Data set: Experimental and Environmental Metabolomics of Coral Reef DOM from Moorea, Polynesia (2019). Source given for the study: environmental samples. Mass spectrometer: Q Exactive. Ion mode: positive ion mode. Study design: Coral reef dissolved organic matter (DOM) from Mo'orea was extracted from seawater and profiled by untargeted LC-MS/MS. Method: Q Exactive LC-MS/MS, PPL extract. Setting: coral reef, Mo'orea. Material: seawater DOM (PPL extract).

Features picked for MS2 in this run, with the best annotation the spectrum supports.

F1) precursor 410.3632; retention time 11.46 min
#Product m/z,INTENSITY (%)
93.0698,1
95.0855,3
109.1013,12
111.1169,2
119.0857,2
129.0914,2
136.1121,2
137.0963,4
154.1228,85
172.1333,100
Ion C25H48NO3+, likely [M+H]+ of C25H47NO3; structure open.
Ranked candidates for C25H47NO3 [M+H]+: CCCCCCCCCCCCCCCC(=O)NCC1(CC(=O)O)CCCCC1 (in silico) 0.15; 2-(hexadecanoylamino)-6-methyl-5-methylideneheptanoic acid, C=C(CCC(NC(=O)CCCCCCCCCCCCCCC)C(=O)O)C(C)C 0.05; none of these 0.80
Peak assignments: 172.1333: C9H18NO2+; 154.1228: C9H16NO+; 137.0963: C9H13O+; 109.1013: C8H13+

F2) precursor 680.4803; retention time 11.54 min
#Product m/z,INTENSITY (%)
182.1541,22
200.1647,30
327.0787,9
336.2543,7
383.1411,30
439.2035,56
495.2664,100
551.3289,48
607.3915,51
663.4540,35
Ion formula C42H67NO4P+; adduct and structure open. Likely class: Organic phosphoric acids and derivatives.
Peak assignments: 663.4540: C42H64O4P+; 607.3915: C38H56O4P+; 551.3289: C34H48O4P+; 495.2664: C30H40O4P+; 439.2035: C26H32O4P+; 383.1411: C22H24O4P+; 327.0787: C18H16O4P+; 182.1541: C11H20NO+

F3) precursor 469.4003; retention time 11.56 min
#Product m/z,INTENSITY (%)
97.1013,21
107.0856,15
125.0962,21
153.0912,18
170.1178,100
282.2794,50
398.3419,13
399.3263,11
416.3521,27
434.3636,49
Ion C27H53N2O4+, likely [M+NH4]+ of C27H49NO4; structure open.
Peak assignments: 434.3636: C27H48NO3+; 416.3521: C27H46NO2+; 398.3419: C27H44NO+; 282.2794: C18H36NO+; 170.1178: C9H16NO2+; 153.0912: C9H13O2+; 125.0962: C8H13O+; 107.0856: C8H11+; 97.1013: C7H13+
